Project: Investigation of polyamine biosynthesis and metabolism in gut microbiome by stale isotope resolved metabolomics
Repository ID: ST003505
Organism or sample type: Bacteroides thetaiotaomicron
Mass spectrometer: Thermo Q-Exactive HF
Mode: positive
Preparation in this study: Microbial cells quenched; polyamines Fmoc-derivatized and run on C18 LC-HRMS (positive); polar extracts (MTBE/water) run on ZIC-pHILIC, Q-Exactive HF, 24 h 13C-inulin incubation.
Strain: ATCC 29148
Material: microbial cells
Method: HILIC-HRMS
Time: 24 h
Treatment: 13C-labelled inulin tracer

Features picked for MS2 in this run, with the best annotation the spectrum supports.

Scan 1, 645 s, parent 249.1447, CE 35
(70.066, 123) "C4H8N+ loss of C6H13NO5"
(74.061, 65) "C3H8NO+ loss of C7H13NO4"
(84.081, 999) "C5H10N+ loss of C5H11NO5"
(85.085, 88)
(97.029, 155) "C5H5O2+ loss of C5H16N2O3"
(101.108, 61) "C5H13N2+ loss of C5H8O5"
(128.071, 124) "C6H10NO2+ loss of C4H11NO3"
(129.103, 177) "C6H13N2O+ loss of C4H8O4"
(130.087, 270) "C6H12NO2+ loss of C4H9NO3"
(133.061, 40)
(136.062, 102)
(147.113, 148) "C6H15N2O2+ loss of C4H6O3"
(152.107, 60) "C9H14NO+ loss of CH7NO4"
(175.120, 40)
(186.113, 74) "C9H16NO3+ loss of CH5NO2"
(196.097, 57) "C10H14NO3+ loss of 2 H2O + NH3"
(231.134, 59) "C10H19N2O4+ loss of H2O"
(249.146, 44) "C10H21N2O5+ (precursor)"
-> Likely formula C10H20N2O5 ([M+H]+, ion C10H21N2O5+).
Candidates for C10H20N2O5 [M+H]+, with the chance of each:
  NCCCCC(NC(=O)CC(O)CO)C(=O)O (in silico) 0.09
  CC(O)C(O)C(=O)NC(CCCCN)C(=O)O (in silico) 0.04
  something else 0.87

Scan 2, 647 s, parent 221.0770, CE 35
(60.045, 999) "C2H6NO+ loss of C5H7NO5"
(70.030, 108) "C3H4NO+ loss of C4H9NO5"
(70.066, 74) "C4H8N+ loss of C3H5NO6"
(74.025, 73) "C2H4NO2+ loss of C5H9NO4"
(84.081, 54) "C5H10N+ loss of C2H3NO6"
(88.040, 151) "C3H6NO2+ loss of C4H7NO4"
(106.050, 199) "C3H8NO3+ loss of C4H5NO3"
(110.072, 86)
(116.035, 89) "C4H6NO3+ loss of C3H7NO3"
(119.050, 113)
(130.050, 126) "C5H8NO3+ loss of C2H5NO3"
(134.045, 427) "C4H8NO4+ loss of C3H5NO2"
(157.061, 77) "C6H9N2O3+ loss of CH2O2 + H2O"
(161.097, 52)
(175.071, 60) "C6H11N2O4+ loss of CH2O2"
(178.123, 102)
(203.066, 187) "C7H11N2O5+ loss of H2O"
(221.077, 161) "C7H13N2O6+ (precursor)"
-> Likely formula C7H12N2O6 ([M+H]+, ion C7H13N2O6+).

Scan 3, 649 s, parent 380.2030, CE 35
(70.066, 121) "C4H8N+"
(81.034, 194) "C5H5O+"
(82.066, 182) "C5H8N+"
(84.081, 649) "C5H10N+"
(129.103, 241) "C6H13N2O+"
(153.103, 180) "C8H13N2O+"
(199.108, 999) "C9H15N2O3+ loss of C6H15NO5"
(201.124, 150) "C9H17N2O3+ loss of C6H13NO5"
(207.113, 136) "C11H15N2O2+ loss of C4H15NO6"
(210.113, 117)
(218.150, 143) "C9H20N3O3+ loss of C6H10O5"
(228.124, 131) "C11H18NO4+ loss of C4H12N2O4"
(279.134, 223) "C14H19N2O4+ loss of CH11NO4"
(296.161, 915) "C14H22N3O4+ loss of CH8O4"
(318.130, 119) "C12H20N3O7+ loss of C3H10O"
(326.171, 211) "C15H24N3O5+ loss of 3 H2O"
(344.182, 237) "C15H26N3O6+ loss of 2 H2O"
(345.166, 118) "C15H25N2O7+ loss of H2O + NH3"
-> Likely formula C15H29N3O8 ([M+H]+, ion C15H30N3O8+).

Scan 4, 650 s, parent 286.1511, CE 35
(60.056, 19)
(70.066, 37) "C4H8N+"
(84.045, 30) "C4H6NO+"
(98.061, 22)
(115.087, 18)
(139.051, 77) "C6H7N2O2+ loss of C5H13N3O2"
(181.097, 579) "C9H13N2O2+ loss of C2H7N3O2"
(182.101, 22)
(199.108, 24)
(208.108, 92) "C10H14N3O2+ loss of CH6N2O2"
(209.092, 596) "C10H13N2O3+ loss of CH7N3O"
(226.119, 60) "C10H16N3O3+ loss of CH4N2O"
(227.103, 698) "C10H15N2O4+ loss of CH5N3"
(228.106, 33)
(244.130, 17)
(251.114, 75) "C11H15N4O3+ loss of H2O + NH3"
(269.125, 136) "C11H17N4O4+ loss of NH3"
(286.151, 999) "C11H20N5O4+ (precursor)"
-> Composition C11H20N5O4+; not identified further.

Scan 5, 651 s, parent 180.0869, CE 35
(69.034, 98) "C4H5O+ loss of C2H9NO4"
(70.066, 179) "C4H8N+ loss of C2H6O5"
(89.060, 211) "C4H9O2+ loss of C2H5NO3"
(97.029, 271) "C5H5O2+ loss of CH9NO3"
(98.061, 444) "C5H8NO+ loss of CH6O4"
(99.045, 375) "C5H7O2+ loss of CH7NO3"
(107.071, 163) "C4H11O3+ loss of C2H3NO2"
(116.071, 226) "C5H10NO2+ loss of CH2O2 + H2O"
(117.055, 618) "C5H9O3+ loss of CH5NO2"
(127.039, 116) "C6H7O3+ loss of 2 H2O + NH3"
(134.007, 229)
(134.081, 369) "C5H12NO3+ loss of CH2O2"
(144.066, 581) "C6H10NO3+ loss of 2 H2O"
(145.050, 84) "C6H9O4+ loss of H2O + NH3"
(162.076, 999) "C6H12NO4+ loss of H2O"
(163.039, 90)
(163.133, 88)
(180.087, 703) "C6H14NO5+ (precursor)"
-> Likely formula C6H13NO5 ([M+H]+, ion C6H14NO5+). Likely class: Carboxylic acids and derivatives.
Candidates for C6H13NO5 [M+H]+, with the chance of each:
  2-amino-4,5-dihydroxy-4-(hydroxymethyl)pentanoic acid, NC(CC(O)(CO)CO)C(=O)O 0.04
  NC(C(=O)O)C(O)CC(O)CO (in silico) 0.03
  2-amino-4,5,6-trihydroxyhexanoic acid, NC(CC(O)C(O)CO)C(=O)O (in silico) 0.03
  something else 0.90

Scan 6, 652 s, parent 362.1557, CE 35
(69.034, 131) "C4H5O+"
(70.066, 233) "C4H8N+"
(72.082, 999) "C4H10N+"
(84.045, 148) "C4H6NO+"
(84.081, 636) "C5H10N+"
(129.019, 343) "C5H5O4+"
(129.102, 755) "C6H13N2O+"
(130.087, 201) "C6H12NO2+"
(147.113, 226) "C6H15N2O2+"
(148.061, 312) "C5H10NO4+"
(169.097, 369) "C8H13N2O2+ loss of C6H11NO6"
(175.119, 179)
(185.056, 143) "C7H9N2O4+ loss of C7H15NO4"
(187.108, 299) "C8H15N2O3+ loss of C6H9NO5"
(215.103, 277) "C9H15N2O4+ loss of C5H9NO4"
(217.083, 153) "C8H13N2O5+ loss of C6H11NO3"
(245.077, 142) "C9H13N2O6+ loss of C5H11NO2"
(263.087, 442)
-> Tentative composition C14H24N3O8+.
Candidates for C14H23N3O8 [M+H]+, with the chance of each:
  Val-Asp-Glu, CC(C)C(N)C(=O)NC(CC(=O)O)C(=O)NC(CCC(=O)O)C(=O)O 0.19
  Asp-Val-Glu, CC(C)C(NC(=O)C(N)CC(=O)O)C(=O)NC(CCC(=O)O)C(=O)O 0.08
  Val-Glu-Asp, CC(C)C(N)C(=O)NC(CCC(=O)O)C(=O)NC(CC(=O)O)C(=O)O 0.05
  CCCC(N)C(=O)NC(CC(=O)O)C(=O)NC(CCC(=O)O)C(=O)O (in silico) 0.03
  something else 0.65

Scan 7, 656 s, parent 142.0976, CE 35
(55.071, 109)
(75.947, 130)
(81.046, 519) "C4H5N2+ loss of C2H7NO"
(83.061, 143) "C4H7N2+ loss of C2H5NO"
(84.081, 276) "C5H10N+ loss of CH2N2O"
(95.061, 151) "C5H7N2+ loss of CH5NO"
(110.072, 359) "C5H8N3+ loss of CH4O"
(122.995, 110)
(124.087, 999) "C6H10N3+ loss of H2O"
(125.071, 277) "C6H9N2O+ loss of NH3"
(135.821, 106)
(137.908, 106)
(142.098, 470) "C6H12N3O+ (precursor)"
-> Composition C6H12N3O+; not identified further.

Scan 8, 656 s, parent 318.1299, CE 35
(70.066, 509) "C4H8N+"
(84.081, 233) "C5H10N+"
(86.061, 999) "C4H8NO+"
(112.087, 169) "C5H10N3+"
(129.102, 161) "C6H13N2O+ loss of C6H7NO6"
(143.082, 330) "C6H11N2O2+ loss of C6H9NO5"
(155.082, 83) "C7H11N2O2+ loss of C5H9NO5"
(157.011, 169)
(171.077, 316) "C7H11N2O3+ loss of C5H9NO4"
(175.119, 97)
(184.058, 244)
(190.098, 110) "C10H12N3O+ loss of C2H8O6"
(203.115, 92)
(204.116, 123)
(205.082, 156) "C7H13N2O5+ loss of C5H7NO2"
(259.144, 180)
(304.870, 164)
(318.130, 161) "C12H20N3O7+ (precursor)"
-> Likely formula C12H19N3O7 ([M+H]+, ion C12H20N3O7+).
Candidates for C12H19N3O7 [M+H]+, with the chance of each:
  O=C(O)CCC(NC(=O)CNC(=O)C1CC(O)CN1)C(=O)O (in silico) 0.15
  NCC(=O)N1CC(O)CC1C(=O)NC(CCC(=O)O)C(=O)O 0.05
  something else 0.80

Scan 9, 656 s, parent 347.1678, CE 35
(60.056, 95)
(70.066, 557) "C4H8N+"
(72.081, 106) "C4H10N+"
(84.082, 212) "C5H10N+"
(110.072, 106) "C5H8N3+"
(112.087, 200) "C5H10N3+"
(116.071, 226) "C5H10NO2+"
(127.051, 184) "C5H7N2O2+"
(129.019, 312) "C5H5O4+"
(129.103, 396) "C6H13N2O+"
(158.093, 405) "C6H12N3O2+ loss of C6H11N3O4"
(175.119, 999) "C6H15N4O2+ loss of C6H8N2O4"
(185.082, 120)
(254.735, 95)
(268.142, 99) "C11H18N5O3+ loss of CH5NO3"
(304.876, 227)
(330.141, 164) "C12H20N5O6+ loss of NH3"
(347.167, 948) "C12H23N6O6+ (precursor)"
-> Likely formula C12H22N6O6 ([M+H]+, ion C12H23N6O6+).

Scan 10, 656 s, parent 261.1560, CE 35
(60.045, 133) "C2H6NO+"
(70.066, 258) "C4H8N+ loss of C6H13N3O4"
(84.081, 752) "C5H10N+ loss of C5H11N3O4"
(98.985, 179)
(116.071, 239) "C5H10NO2+ loss of C5H11N3O2"
(129.103, 999) "C6H13N2O+ loss of C4H8N2O3"
(130.061, 221) "C4H8N3O2+ loss of C6H13NO2"
(130.087, 318) "C6H12NO2+ loss of C4H9N3O2"
(147.113, 363) "C6H15N2O2+ loss of C4H6N2O2"
(157.097, 159) "C7H13N2O2+ loss of C3H8N2O2"
(158.093, 356) "C6H12N3O2+ loss of C4H9NO2"
(175.119, 758) "C6H15N4O2+ loss of C4H6O2"
(184.108, 126) "C8H14N3O2+ loss of C2H7NO2"
(209.092, 447)
(226.119, 189) "C10H16N3O3+ loss of H2O + NH3"
(244.130, 215) "C10H18N3O4+ loss of NH3"
(245.125, 225) "C9H17N4O4+ loss of CH4"
(261.156, 374) "C10H21N4O4+ (precursor)"
-> Likely formula C10H20N4O4 ([M+H]+, ion C10H21N4O4+).
Candidates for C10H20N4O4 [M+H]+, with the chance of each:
  Asparaginyl-Lysine, NCCCCC(NC(=O)C(N)CC(N)=O)C(=O)O 0.18
  something else 0.82

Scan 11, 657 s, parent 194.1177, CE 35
(58.066, 50) "C3H8N+ loss of C8H8O2"
(59.050, 25)
(70.066, 118) "C4H8N+ loss of C7H8O2"
(71.074, 72)
(72.082, 999) "C4H10N+ loss of C7H6O2"
(84.082, 25)
(123.011, 520)
(125.071, 31)
(127.087, 20)
(135.044, 234) "C8H7O2+ loss of C3H9N"
(141.021, 26)
(147.081, 110) "C10H11O+ loss of CH5NO"
(148.040, 65)
(163.039, 57)
(165.101, 58)
(177.139, 84)
(194.118, 385) "C11H16NO2+ (precursor)"
-> Composition C11H16NO2+; not identified further.

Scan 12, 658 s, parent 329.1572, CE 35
(60.056, 35)
(70.066, 251) "C4H8N+"
(95.061, 30) "C5H7N2+"
(112.087, 151) "C5H10N3+"
(113.035, 35) "C4H5N2O2+"
(114.103, 28) "C5H12N3+"
(115.087, 113) "C5H11N2O+"
(116.071, 202) "C5H10NO2+"
(127.087, 58) "C6H11N2O+"
(130.098, 34) "C5H12N3O+ loss of C7H9N3O4"
(155.045, 263) "C6H7N2O3+ loss of C6H14N4O2"
(158.093, 437) "C6H12N3O2+ loss of C6H9N3O3"
(172.072, 67) "C6H10N3O3+ loss of C6H11N3O2"
(175.119, 324) "C6H15N4O2+ loss of C6H6N2O3"
(269.125, 52) "C11H17N4O4+ loss of CH4N2O"
(270.109, 39) "C11H16N3O5+ loss of CH5N3"
(312.131, 69) "C12H18N5O5+ loss of NH3"
(329.157, 999) "C12H21N6O5+ (precursor)"
-> Likely formula C12H20N6O5 ([M+H]+, ion C12H21N6O5+).

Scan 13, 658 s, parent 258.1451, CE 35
(70.066, 119) "C4H8N+ loss of C7H12N2O4"
(84.045, 138) "C4H6NO+ loss of C7H14N2O3"
(84.081, 999) "C5H10N+ loss of C6H10N2O4"
(104.107, 185) "C5H14NO+ loss of C6H6N2O3"
(112.076, 255) "C6H10NO+ loss of C5H10N2O3"
(125.072, 124) "C6H9N2O+ loss of C5H11NO3"
(129.103, 655) "C6H13N2O+ loss of C5H7NO3"
(139.050, 208) "C6H7N2O2+ loss of C5H13NO2"
(153.066, 179) "C7H9N2O2+ loss of C4H11NO2"
(171.077, 196) "C7H11N2O3+ loss of C4H9NO"
(195.113, 362) "C10H15N2O2+ loss of CH5NO2"
(199.072, 589) "C8H11N2O4+ loss of C3H9N"
(212.095, 751)
(213.099, 187)
(223.108, 708) "C11H15N2O3+ loss of H2O + NH3"
(241.094, 294)
(241.119, 902) "C11H17N2O4+ loss of NH3"
(258.145, 846) "C11H20N3O4+ (precursor)"
-> Composition C11H20N3O4+; not identified further. Another ion of the same compound would help confirm this.

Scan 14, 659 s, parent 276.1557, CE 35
(70.066, 49) "C4H8N+"
(84.045, 71) "C4H6NO+ loss of C7H16N2O4"
(84.081, 999) "C5H10N+ loss of C6H12N2O5"
(85.085, 65)
(101.108, 79) "C5H13N2+ loss of C6H9NO5"
(102.055, 34)
(129.103, 523) "C6H13N2O+ loss of C5H9NO4"
(130.050, 77) "C5H8NO3+ loss of C6H14N2O2"
(130.087, 168) "C6H12NO2+ loss of C5H10N2O3"
(138.055, 110) "C7H8NO2+ loss of C4H14N2O3"
(147.077, 98) "C5H11N2O3+ loss of C6H11NO2"
(147.113, 132) "C6H15N2O2+ loss of C5H7NO3"
(158.093, 32)
(175.119, 51)
(234.186, 150)
(240.135, 56) "C11H18N3O3+ loss of 2 H2O"
(258.145, 295) "C11H20N3O4+ loss of H2O"
(276.153, 65) "C11H22N3O5+ (precursor)"
-> Likely formula C11H21N3O5 ([M+H]+, ion C11H22N3O5+).
Candidates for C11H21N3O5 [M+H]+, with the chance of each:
  H-Glu-Lys-OH, NCCCCC(NC(=O)C(N)CCC(=O)O)C(=O)O 0.44
  gamma-Glutamyllysine, NCCCCC(NC(=O)CCC(N)C(=O)O)C(=O)O 0.20
  lysylglutamic acid, NCCCCC(N)C(=O)NC(CCC(=O)O)C(=O)O 0.11
  something else 0.25

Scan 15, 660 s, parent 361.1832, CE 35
(70.066, 362) "C4H8N+"
(72.082, 481) "C4H10N+"
(84.045, 162) "C4H6NO+"
(85.029, 183) "C4H5O2+"
(87.045, 165) "C4H7O2+"
(116.071, 259) "C5H10NO2+"
(129.019, 487) "C5H5O4+"
(141.066, 265) "C6H9N2O2+"
(148.061, 271) "C5H10NO4+"
(158.093, 292) "C6H12N3O2+"
(159.076, 274) "C6H11N2O3+"
(175.119, 979) "C6H15N4O2+ loss of C7H10N2O4"
(185.081, 197) "C9H13O4+ loss of C4H12N6O2"
(187.108, 166) "C8H15N2O3+ loss of C5H10N4O3"
(215.103, 180) "C9H15N2O4+ loss of C4H10N4O2"
(263.088, 357)
(326.147, 258) "C13H20N5O5+ loss of H2O + NH3"
(361.184, 999) "C13H25N6O6+ (precursor)"
-> Likely formula C13H24N6O6 ([M+H]+, ion C13H25N6O6+).

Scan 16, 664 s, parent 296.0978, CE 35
(60.045, 165) "C2H6NO+"
(72.045, 290) "C3H6NO+"
(84.045, 137) "C4H6NO+"
(84.081, 34)
(85.029, 115) "C4H5O2+"
(86.061, 36)
(96.045, 54) "C5H6NO+"
(97.029, 35)
(98.061, 45) "C5H8NO+ loss of C5H10O8"
(102.056, 30)
(114.055, 42) "C5H8NO2+ loss of C5H10O7"
(126.055, 84) "C6H8NO2+ loss of C4H10O7"
(127.039, 41) "C6H7O3+ loss of C4H11NO6"
(144.066, 163) "C6H10NO3+ loss of C4H8O6"
(162.076, 999) "C6H12NO4+ loss of C4H6O5"
(202.840, 60)
(260.077, 29)
(283.031, 31)
-> Likely formula C10H17NO9 ([M+H]+, ion C10H18NO9+).
Candidates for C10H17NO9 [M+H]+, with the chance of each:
  malyl alpha-glucosaminide, NC1C(OC(CC(=O)O)C(=O)O)OC(CO)C(O)C1O 0.44
  NC1C(OC(=O)C(O)CC(=O)O)OC(CO)C(O)C1O 0.07
  something else 0.49

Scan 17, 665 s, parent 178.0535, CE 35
(58.996, 37)
(74.024, 21)
(86.007, 240) "C3H4NS+ loss of C3H8O3"
(86.991, 38)
(88.022, 26)
(89.006, 43) "C3H5OS+ loss of C3H7NO2"
(105.001, 43) "C3H5O2S+ loss of C3H7NO"
(132.012, 999) "C4H6NO2S+ loss of C2H6O"
(134.027, 35)
-> Likely formula C6H11NO3S ([M+H]+, ion C6H12NO3S+).
Candidates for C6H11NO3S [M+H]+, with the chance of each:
  2-(2-hydroxyethyl)-1,3-thiazolidine-4-carboxylic acid, O=C(O)C1CSC(CCO)N1 0.41
  S-(propanal-3-yl)-cysteine, NC(CSCCC=O)C(=O)O 0.26
  something else 0.33

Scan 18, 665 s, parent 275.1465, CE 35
(70.066, 145) "C4H8N+"
(84.045, 82) "C4H6NO+ loss of C5H13N5O3"
(84.081, 999) "C5H10N+ loss of C4H9N5O4"
(100.051, 70) "C3H6N3O+ loss of C6H13N3O3"
(115.087, 66) "C5H11N2O+ loss of C4H8N4O3"
(116.071, 120) "C5H10NO2+ loss of C4H9N5O2"
(129.103, 436) "C6H13N2O+ loss of C3H6N4O3"
(130.087, 156) "C6H12NO2+ loss of C3H7N5O2"
(138.055, 143)
(147.113, 120) "C6H15N2O2+ loss of C3H4N4O2"
(158.093, 156) "C6H12N3O2+ loss of C3H7N3O2"
(175.119, 288) "C6H15N4O2+ loss of C3H4N2O2"
(215.114, 100) "C8H15N4O3+ loss of CH4N2O"
(232.141, 214) "C8H18N5O3+ loss of HNCO"
(234.186, 104)
(258.120, 66)
(258.145, 212) "C9H18N6O3+•"
(275.147, 348) "C9H19N6O4+ (precursor)"
-> Likely formula C9H18N6O4 ([M+H]+, ion C9H19N6O4+).
Candidates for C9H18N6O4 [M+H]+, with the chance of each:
  N=C(N)NCCCC(NC(=O)CNC(N)=O)C(=O)O (in silico) 0.12
  something else 0.88

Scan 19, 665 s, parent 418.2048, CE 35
(70.066, 364) "C4H8N+"
(84.081, 146) "C5H10N+"
(112.088, 163) "C5H10N3+"
(115.087, 240) "C5H11N2O+"
(129.103, 140) "C6H13N2O+"
(141.066, 187) "C6H9N2O2+"
(159.077, 234) "C6H11N2O3+"
(172.109, 103) "C7H14N3O2+"
(173.093, 152) "C7H13N2O3+"
(175.120, 114) "C6H15N4O2+"
(187.072, 204) "C7H11N2O4+"
(206.821, 106)
(215.114, 322) "C8H15N4O3+"
(232.141, 152) "C8H18N5O3+ loss of C7H10N2O4"
(304.875, 147)
(383.169, 117) "C15H23N6O6+ loss of H2O + NH3"
(401.179, 107) "C15H25N6O7+ loss of NH3"
(418.205, 999) "C15H28N7O7+ (precursor)"
-> Likely formula C15H27N7O7 ([M+H]+, ion C15H28N7O7+). Likely class: Polypeptides.

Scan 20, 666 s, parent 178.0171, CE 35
(58.996, 29)
(86.007, 225) "C3H4NS+ loss of C2H4O4"
(86.991, 34)
(88.022, 37)
(89.006, 63) "C3H5OS+ loss of C2H3NO3"
(105.001, 47) "C3H5O2S+ loss of C2H3NO2"
(132.012, 999) "C4H6NO2S+ loss of CH2O2"
(134.027, 47) "C4H8NO2S+ loss of CO2"
(178.017, 54) "C5H8NO4S+ (precursor)"
-> Composition C5H8NO4S+; not identified further.

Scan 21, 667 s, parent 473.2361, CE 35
(70.066, 314) "C4H8N+"
(84.081, 234) "C5H10N+"
(86.061, 57) "C4H8NO+"
(129.103, 266) "C6H13N2O+"
(130.087, 102) "C6H12NO2+"
(147.113, 310) "C6H15N2O2+"
(157.061, 98) "C6H9N2O3+"
(185.056, 77) "C7H9N2O4+"
(204.774, 55)
(204.783, 56)
(226.155, 156) "C11H20N3O2+"
(230.078, 145) "C8H12N3O5+"
(244.166, 999) "C11H22N3O3+"
(245.169, 74)
(304.863, 87)
(358.210, 63) "C15H28N5O5+ loss of C4H5NO3"
(359.193, 138) "C15H27N4O6+ loss of C4H6N2O2"
(473.236, 392) "C19H33N6O8+ (precursor)"
-> Likely formula C19H32N6O8 ([M+H]+, ion C19H33N6O8+).
Candidates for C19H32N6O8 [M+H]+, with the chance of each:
  NCCCCC(NC(=O)C1CCCN1C(=O)C(CC(=O)O)NC(=O)C(N)CC(N)=O)C(=O)O (in silico) 0.13
  NCCCCC(NC(=O)C1CCCN1C(=O)C(CC(N)=O)NC(=O)C(N)CC(=O)O)C(=O)O (in silico) 0.04
  something else 0.83

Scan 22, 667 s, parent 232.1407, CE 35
(60.056, 90)
(70.066, 316) "C4H8N+ loss of C4H10N4O3"
(100.051, 117) "C3H6N3O+ loss of C5H12N2O2"
(112.087, 75) "C5H10N3+ loss of C3H8N2O3"
(115.087, 75) "C5H11N2O+ loss of C3H7N3O2"
(116.071, 147) "C5H10NO2+ loss of C3H8N4O"
(127.087, 22) "C6H11N2O+ loss of C2H7N3O2"
(129.103, 27) "C6H13N2O+ loss of C2H5N3O2"
(156.066, 24)
(157.109, 27) "C6H13N4O+ loss of C2H5NO2"
(158.093, 199) "C6H12N3O2+ loss of C2H6N2O"
(172.108, 143) "C7H14N3O2+ loss of CH4N2O"
(173.092, 224) "C7H13N2O3+ loss of CH5N3"
(175.119, 171) "C6H15N4O2+ loss of C2H3NO"
(197.104, 45) "C8H13N4O2+ loss of H2O + NH3"
(198.088, 70)
(215.114, 247) "C8H15N4O3+ loss of NH3"
(232.141, 999) "C8H18N5O3+ (precursor)"
-> Composition C8H18N5O3+; not identified further. Possibly an in-source product of 18.

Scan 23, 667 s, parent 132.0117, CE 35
(58.996, 38)
(60.045, 178) "C2H6NO+ loss of C2OS"
(71.061, 38)
(72.082, 29)
(84.045, 23)
(86.007, 999) "C3H4NS+ loss of CH2O2"
(86.097, 109)
(89.116, 28)
(132.012, 312) "C4H6NO2S+ (precursor)"
-> Likely formula C4H5NO2S ([M+H]+, ion C4H6NO2S+).
Candidates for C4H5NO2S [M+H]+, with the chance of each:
  2,5-dihydro-1,3-thiazole-2-carboxylic acid, O=C(O)C1N=CCS1 0.10
  4,5-dihydro-1,3-thiazole-4-carboxylic acid, O=C(O)C1CSC=N1 0.10
  something else 0.80

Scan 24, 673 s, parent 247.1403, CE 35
(70.066, 490) "C4H8N+ loss of C5H11N3O4"
(84.082, 110) "C5H10N+ loss of C4H9N3O4"
(115.087, 164) "C5H11N2O+ loss of C4H8N2O3"
(116.071, 579) "C5H10NO2+ loss of C4H9N3O2"
(129.103, 112) "C6H13N2O+ loss of C3H6N2O3"
(132.077, 274) "C4H10N3O2+ loss of C5H9NO2"
(133.098, 97) "C5H13N2O2+ loss of C4H6N2O2"
(136.062, 113)
(142.087, 113) "C7H12NO2+ loss of C2H7N3O2"
(144.066, 155) "C6H10NO3+ loss of C3H9N3O"
(158.093, 196) "C6H12N3O2+ loss of C3H7NO2"
(159.077, 155) "C6H11N2O3+ loss of C3H8N2O"
(175.119, 144) "C6H15N4O2+ loss of C3H4O2"
(202.119, 174) "C8H16N3O3+ loss of CH3NO"
(203.114, 108) "C7H15N4O3+ loss of C2H4O"
(204.135, 79) "C8H18N3O3+ loss of HNCO"
(229.131, 94) "C9H17N4O3+ loss of H2O"
(247.141, 999) "C9H19N4O4+ (precursor)"
-> Likely formula C9H18N4O4 ([M+H]+, ion C9H19N4O4+).
Candidates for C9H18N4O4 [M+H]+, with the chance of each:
  N-omega-carboxyethyl-arginine, CC(NC(N)=NCCCC(N)C(=O)O)C(=O)O 0.30
  CC(O)C(=O)NC(=N)NCCCC(N)C(=O)O (in silico) 0.05
  something else 0.65

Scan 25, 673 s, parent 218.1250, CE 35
(60.056, 83)
(70.066, 108) "C4H8N+ loss of C3H8N4O3"
(112.087, 39)
(113.071, 37)
(115.087, 26)
(116.071, 139) "C5H10NO2+ loss of C2H6N4O"
(130.098, 60) "C5H12N3O+ loss of C2H4N2O2"
(158.093, 108) "C6H12N3O2+ loss of CH4N2O"
(159.077, 67) "C6H11N2O3+ loss of CH5N3"
(175.119, 999) "C6H15N4O2+ loss of HNCO"
(176.123, 29)
(201.099, 194) "C7H13N4O3+ loss of NH3"
(218.125, 282) "C7H16N5O3+ (precursor)"
-> Likely formula C7H15N5O3 ([M+H]+, ion C7H16N5O3+).
Candidates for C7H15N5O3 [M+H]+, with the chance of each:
  NC(=O)NC(CCCN=C(N)N)C(=O)O 0.49
  something else 0.51

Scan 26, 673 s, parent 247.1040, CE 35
(70.066, 968) "C4H8N+ loss of C4H7N3O5"
(84.081, 133) "C5H10N+ loss of C3H5N3O5"
(114.067, 130) "C4H8N3O+ loss of C4H7NO4"
(115.087, 258) "C5H11N2O+ loss of C3H4N2O4"
(116.071, 999) "C5H10NO2+ loss of C3H5N3O3"
(130.098, 157) "C5H12N3O+ loss of C3H3NO4"
(132.077, 525) "C4H10N3O2+ loss of C4H5NO3"
(133.097, 195) "C5H13N2O2+ loss of C3H2N2O3"
(136.062, 126)
(142.087, 283) "C7H12NO2+ loss of CH3N3O3"
(144.066, 266) "C6H10NO3+ loss of C2H5N3O2"
(158.093, 346) "C6H12N3O2+ loss of C2H3NO3"
(159.077, 341) "C6H11N2O3+ loss of C2H4N2O2"
(175.119, 282) "C6H15N4O2+ loss of C2O3"
(202.119, 290)
(203.114, 146) "C7H15N4O3+ loss of CO2"
(204.134, 131)
(229.130, 177)
-> Likely formula C8H14N4O5 ([M+H]+, ion C8H15N4O5+).

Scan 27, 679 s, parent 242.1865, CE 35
(84.081, 98) "C5H10N+ loss of C7H14N2O2"
(85.040, 47) "C3H5N2O+ loss of C9H19NO"
(86.097, 71) "C5H12N+ loss of C7H12N2O2"
(98.985, 29)
(109.029, 25)
(112.076, 43) "C6H10NO+ loss of C6H14N2O"
(113.035, 37)
(113.108, 47) "C6H13N2+ loss of C6H11NO2"
(125.108, 23)
(129.103, 33)
(141.102, 211) "C7H13N2O+ loss of C5H11NO"
(152.144, 44) "C10H18N+ loss of C2H6N2O2"
(169.098, 80) "C8H13N2O2+ loss of C4H11N"
(171.113, 52) "C8H15N2O2+ loss of C4H9N"
(197.165, 249) "C11H21N2O+ loss of CH3NO"
(225.160, 999) "C12H21N2O2+ loss of NH3"
(226.164, 51)
(242.187, 508) "C12H24N3O2+ (precursor)"
-> Likely formula C12H23N3O2 ([M+H]+, ion C12H24N3O2+).
Candidates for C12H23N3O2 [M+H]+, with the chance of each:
  3-(4-aminobutyl)-6-(2-methylpropyl)piperazine-2,5-dione, CC(C)CC1NC(=O)C(CCCCN)NC1=O 0.40
  3-(4-aminobutyl)-6-[(2S)-butan-2-yl]piperazine-2,5-dione, CCC(C)C1NC(=O)C(CCCCN)NC1=O (in silico) 0.10
  something else 0.50

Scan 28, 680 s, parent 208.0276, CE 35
(58.908, 197)
(63.998, 215)
(69.045, 206)
(70.030, 233) "C3H4NO+ loss of C3H6O4S"
(73.011, 271) "C3H5S+ loss of C3H5NO5"
(98.024, 392) "C4H4NO2+ loss of C2H6O3S"
(101.006, 413) "C4H5OS+ loss of C2H5NO4"
(102.985, 200) "C3H3O2S+ loss of C3H7NO3"
(119.017, 999) "C4H7O2S+ loss of C2H3NO3"
(144.012, 840) "C5H6NO2S+ loss of CH2O2 + H2O"
(144.996, 888) "C5H5O3S+ loss of CH5NO2"
(149.060, 334)
(162.022, 282) "C5H8NO3S+ loss of CH2O2"
(162.055, 747)
(163.059, 235)
(172.007, 352) "C6H6NO3S+ loss of 2 H2O"
(190.018, 329) "C6H8NO4S+ loss of H2O"
(200.837, 237)
-> Composition C6H10NO5S+; not identified further.

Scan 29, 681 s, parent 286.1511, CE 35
(60.056, 30)
(70.066, 37) "C4H8N+"
(84.045, 32)
(98.061, 22)
(115.087, 22)
(139.050, 71) "C6H7N2O2+ loss of C5H13N3O2"
(181.097, 631) "C9H13N2O2+ loss of C2H7N3O2"
(195.149, 22)
(199.108, 52) "C9H15N2O3+ loss of C2H5N3O"
(208.108, 144) "C10H14N3O2+ loss of CH6N2O2"
(209.092, 377) "C10H13N2O3+ loss of CH7N3O"
(226.119, 95) "C10H16N3O3+ loss of CH4N2O"
(227.103, 852) "C10H15N2O4+ loss of CH5N3"
(228.106, 33)
(251.114, 57) "C11H15N4O3+ loss of H2O + NH3"
(268.141, 29)
(269.125, 187) "C11H17N4O4+ loss of NH3"
(286.151, 999) "C11H20N5O4+ (precursor)"
-> Likely formula C11H19N5O4 ([M+H]+, ion C11H20N5O4+).
Candidates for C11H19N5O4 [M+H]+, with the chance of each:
  cyclo(L-arginyl-glutamyl), N=C(N)NCCCC1NC(=O)C(CCC(=O)O)NC1=O 0.50
  NC(N)=NCCCC(NC(=O)C1CCC(=O)N1)C(=O)O 0.03
  something else 0.47
